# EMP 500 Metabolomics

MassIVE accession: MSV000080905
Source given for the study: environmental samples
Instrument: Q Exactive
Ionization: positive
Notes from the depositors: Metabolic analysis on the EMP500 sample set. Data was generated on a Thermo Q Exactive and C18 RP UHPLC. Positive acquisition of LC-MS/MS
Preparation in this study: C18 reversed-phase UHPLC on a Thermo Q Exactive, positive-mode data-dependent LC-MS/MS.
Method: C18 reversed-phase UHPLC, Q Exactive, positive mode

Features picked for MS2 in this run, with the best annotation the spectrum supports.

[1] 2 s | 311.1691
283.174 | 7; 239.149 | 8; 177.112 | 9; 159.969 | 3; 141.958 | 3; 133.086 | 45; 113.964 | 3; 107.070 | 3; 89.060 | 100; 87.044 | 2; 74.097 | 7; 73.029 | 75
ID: Ion C13H27O8+, likely [M+H]+ of C13H26O8; structure open. (p = 0.98).
Fragment ions: 73.029: C3H5O2+; 89.060: C4H9O2+; 177.112: C8H17O4+; 239.149: C10H23O6+ (loss of C3H4O2); 283.174: C12H27O7+ (loss of CO)
Chance of each structure for C13H26O8 [M+H]+: O=COCCOCCOCCOCCOCCOCCO, p=58%; O=C(O)CCOCCOCCOCCOCCOCCO, p=3%; something else, p=39%

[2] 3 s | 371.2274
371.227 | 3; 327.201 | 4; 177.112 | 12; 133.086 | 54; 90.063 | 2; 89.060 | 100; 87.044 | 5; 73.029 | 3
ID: Ion formula C16H35O9+; adduct and structure open. (p = 0.99).
Fragment ions: 87.044: C4H7O2+; 89.060: C4H9O2+; 177.112: C8H17O4+; 327.201: C14H31O8+ (loss of C2H4O); 371.227: precursor

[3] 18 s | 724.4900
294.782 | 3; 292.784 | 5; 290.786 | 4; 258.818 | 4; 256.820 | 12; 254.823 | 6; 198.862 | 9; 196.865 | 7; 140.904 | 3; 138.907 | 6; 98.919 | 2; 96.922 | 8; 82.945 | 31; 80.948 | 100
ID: Not annotated.

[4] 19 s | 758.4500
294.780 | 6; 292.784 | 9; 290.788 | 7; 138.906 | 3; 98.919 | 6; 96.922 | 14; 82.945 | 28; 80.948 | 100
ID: Unassigned.

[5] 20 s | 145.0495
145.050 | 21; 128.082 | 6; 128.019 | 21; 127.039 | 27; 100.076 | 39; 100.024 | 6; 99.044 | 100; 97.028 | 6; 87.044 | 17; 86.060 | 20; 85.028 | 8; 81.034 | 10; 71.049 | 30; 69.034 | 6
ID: Ion formula C6H9O4+; adduct and structure open. (p = 1.00).
Fragment ions: 69.034: C4H5O+ (loss of C2H4O3); 71.049: C4H7O+ (loss of C2H2O3); 81.034: C5H5O+ (loss of CH2O2 + H2O); 85.028: C4H5O2+ (loss of C2H4O2); 87.044: C4H7O2+ (loss of C2H2O2); 97.028: C5H5O2+ (loss of CH4O2); 99.044: C5H7O2+ (loss of CH2O2); 127.039: C6H7O3+ (loss of H2O); 145.050: precursor

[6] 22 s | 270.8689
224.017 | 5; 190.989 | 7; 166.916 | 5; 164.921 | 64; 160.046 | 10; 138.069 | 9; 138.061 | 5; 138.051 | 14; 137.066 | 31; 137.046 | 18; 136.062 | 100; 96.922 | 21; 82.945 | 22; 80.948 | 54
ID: No confident match or formula.

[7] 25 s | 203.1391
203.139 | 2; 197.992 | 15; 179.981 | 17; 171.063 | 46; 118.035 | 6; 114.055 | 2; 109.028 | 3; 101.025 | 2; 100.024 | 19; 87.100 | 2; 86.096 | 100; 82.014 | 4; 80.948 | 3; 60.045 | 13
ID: Ion C9H19N2O3+, likely [M+H]+ of C9H18N2O3; structure open. (p = 0.90).
Fragment ions: 60.045: C2H6NO+; 86.096: C5H12N+; 203.139: precursor
Chance of each structure for C9H18N2O3 [M+H]+: Ala-Ile, CCC(C)C(NC(=O)C(C)N)C(=O)O, p=8%; Ala-Leu, CC(C)CC(NC(=O)C(C)N)C(=O)O, p=5%; something else, p=87%

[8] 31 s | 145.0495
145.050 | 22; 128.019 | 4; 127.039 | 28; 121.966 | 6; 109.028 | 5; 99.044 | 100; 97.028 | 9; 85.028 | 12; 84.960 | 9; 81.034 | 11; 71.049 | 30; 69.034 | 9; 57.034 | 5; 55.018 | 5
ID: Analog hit: Monomethyl glutaric acid | COC(=O)CCCC(=O)O | [M+H-H2O]+ | delta +15.9949 | +O. Ion formula C6H9O4+. The link is tentative.
Fragment ions: 55.018: C3H3O+ (loss of C3H6O3); 57.034: C3H5O+ (loss of C3H4O3); 69.034: C4H5O+ (loss of C2H4O3); 71.049: C4H7O+ (loss of C2H2O3); 81.034: C5H5O+ (loss of CH2O2 + H2O); 85.028: C4H5O2+ (loss of C2H4O2); 97.028: C5H5O2+ (loss of CH4O2); 99.044: C5H7O2+ (loss of CH2O2); 127.039: C6H7O3+ (loss of H2O); 145.050: precursor

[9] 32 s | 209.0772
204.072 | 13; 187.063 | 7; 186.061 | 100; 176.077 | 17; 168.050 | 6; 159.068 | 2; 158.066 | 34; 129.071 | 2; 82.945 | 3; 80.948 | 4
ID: Not annotated.

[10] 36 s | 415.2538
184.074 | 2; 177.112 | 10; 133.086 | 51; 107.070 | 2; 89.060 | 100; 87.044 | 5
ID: Tentative: Nonaethylene glycol (C18H38O10, [M+H]+), OCCOCCOCCOCCOCCOCCOCCOCCOCCO, or a close isomer.
Fragment ions: 87.044: C4H7O2+; 89.060: C4H9O2+; 107.070: C4H11O3+; 177.112: C8H17O4+

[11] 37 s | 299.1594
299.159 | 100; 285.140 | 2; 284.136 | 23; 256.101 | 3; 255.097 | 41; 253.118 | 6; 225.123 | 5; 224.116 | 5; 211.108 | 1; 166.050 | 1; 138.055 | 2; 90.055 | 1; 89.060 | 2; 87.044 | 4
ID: Ion C14H23N2O5+, likely [M+H]+ of C14H22N2O5; structure open. (p = 0.95).
Fragment ions: 87.044: C4H7O2+; 138.055: C7H8NO2+; 224.116: C11H16N2O3+•; 225.123: C11H17N2O3+ (loss of C3H6O2); 253.118: C12H17N2O4+ (loss of C2H6O); 255.097: C11H15N2O5+ (loss of C3H8); 284.136: C13H20N2O5+•; 299.159: precursor

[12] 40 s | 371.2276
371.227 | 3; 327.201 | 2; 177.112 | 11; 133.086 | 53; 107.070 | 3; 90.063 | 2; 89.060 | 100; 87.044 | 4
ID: Ion formula C16H35O9+; adduct and structure open. (p = 0.99).
Fragment ions: 87.044: C4H7O2+; 89.060: C4H9O2+; 177.112: C8H17O4+; 371.227: precursor

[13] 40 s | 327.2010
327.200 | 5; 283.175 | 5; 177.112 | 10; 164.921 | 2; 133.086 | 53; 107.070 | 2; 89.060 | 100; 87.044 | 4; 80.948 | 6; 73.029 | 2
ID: Ion formula C14H31O8+; adduct and structure open. May be an in-source fragment. (p = 1.00).
Fragment ions: 87.044: C4H7O2+; 89.060: C4H9O2+; 177.112: C8H17O4+; 283.175: C12H27O7+ (loss of C2H4O); 327.200: precursor

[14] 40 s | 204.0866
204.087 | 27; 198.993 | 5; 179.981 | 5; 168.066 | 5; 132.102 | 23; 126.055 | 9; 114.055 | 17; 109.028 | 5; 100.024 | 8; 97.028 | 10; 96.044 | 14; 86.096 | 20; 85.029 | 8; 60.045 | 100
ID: Ion formula C8H14NO5+; adduct and structure open. (p = 0.99).
Fragment ions: 60.045: C2H6NO+; 85.029: C4H5O2+; 86.096: C5H12N+; 96.044: C5H6NO+; 97.028: C5H5O2+; 109.028: C6H5O2+ (loss of C2H9NO3); 114.055: C5H8NO2+ (loss of C3H6O3); 126.055: C6H8NO2+ (loss of C2H6O3); 132.102: C6H14NO2+ (loss of C2O3); 168.066: C8H10NO3+ (loss of 2 H2O); 204.087: precursor

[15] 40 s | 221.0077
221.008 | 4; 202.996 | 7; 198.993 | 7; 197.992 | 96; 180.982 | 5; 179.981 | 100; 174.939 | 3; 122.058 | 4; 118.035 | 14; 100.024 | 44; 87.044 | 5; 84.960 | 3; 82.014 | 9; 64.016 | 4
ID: Unassigned.

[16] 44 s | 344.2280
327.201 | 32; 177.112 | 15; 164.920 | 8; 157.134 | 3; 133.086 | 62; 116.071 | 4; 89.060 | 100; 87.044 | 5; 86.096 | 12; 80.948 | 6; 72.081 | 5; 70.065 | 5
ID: Best structure, with high confidence: heptaethylene glycol, OCCOCCOCCOCCOCCOCCOCCO (C14H30O8, [M+NH4]+). (p = 0.94).
Fragment ions: 87.044: C4H7O2+; 89.060: C4H9O2+ from *CCOCCO; 177.112: C8H17O4+ from *CCOCCOCCOCCO; 327.201: C14H31O8+ (loss of NH3)
Chance of each structure for C14H30O8 [M+NH4]+: heptaethylene glycol, OCCOCCOCCOCCOCCOCCOCCO, p=94%; something else, p=6%

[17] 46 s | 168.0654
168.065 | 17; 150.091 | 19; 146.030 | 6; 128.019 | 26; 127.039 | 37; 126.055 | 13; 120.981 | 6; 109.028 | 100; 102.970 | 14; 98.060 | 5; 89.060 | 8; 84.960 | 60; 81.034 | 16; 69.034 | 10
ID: Ion formula C8H10NO3+; adduct and structure open. (p = 0.98).
Fragment ions: 69.034: C4H5O+ (loss of C4H5NO2); 81.034: C5H5O+ (loss of C3H5NO2); 98.060: C5H8NO+ (loss of C3H2O2); 109.028: C6H5O2+ (loss of C2H5NO); 126.055: C6H8NO2+ (loss of C2H2O); 127.039: C6H7O3+ (loss of C2H3N); 168.065: precursor

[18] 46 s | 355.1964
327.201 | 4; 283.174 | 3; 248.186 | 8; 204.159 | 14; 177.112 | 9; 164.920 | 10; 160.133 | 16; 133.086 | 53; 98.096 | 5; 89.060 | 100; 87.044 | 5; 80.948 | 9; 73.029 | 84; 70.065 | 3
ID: Ion C15H31O9+, likely [M+H]+ of C15H30O9; structure open. (p = 0.95).
Fragment ions: 73.029: C3H5O2+; 87.044: C4H7O2+; 89.060: C4H9O2+; 177.112: C8H17O4+; 327.201: C14H31O8+ (loss of CO)
Chance of each structure for C15H30O9 [M+H]+: O=COCCOCCOCCOCCOCCOCCOCCO (in silico), p=22%; something else, p=78%

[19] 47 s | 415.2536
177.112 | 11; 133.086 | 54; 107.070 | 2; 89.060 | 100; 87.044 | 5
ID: [M+H]+ of C18H38O10. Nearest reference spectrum Nonaethylene glycol, OCCOCCOCCOCCOCCOCCOCCOCCOCCO; the fit is partial, so an isomer is as likely.
Fragment ions: 87.044: C4H7O2+; 89.060: C4H9O2+; 107.070: C4H11O3+; 177.112: C8H17O4+

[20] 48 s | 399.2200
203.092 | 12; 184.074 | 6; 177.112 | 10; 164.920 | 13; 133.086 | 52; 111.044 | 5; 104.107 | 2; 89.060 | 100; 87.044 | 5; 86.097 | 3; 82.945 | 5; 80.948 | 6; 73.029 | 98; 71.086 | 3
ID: Ion C17H35O10+, likely [M+H]+ of C17H34O10; structure open. (p = 0.92).
Fragment ions: 73.029: C3H5O2+; 87.044: C4H7O2+; 89.060: C4H9O2+; 111.044: C6H7O2+; 177.112: C8H17O4+; 203.092: C9H15O5+
Chance of each structure for C17H34O10 [M+H]+: O=COCCOCCOCCOCCOCCOCCOCCOCCO (in silico), p=17%; O=C(O)CCOCCOCCOCCOCCOCCOCCOCCO, p=15%; something else, p=68%
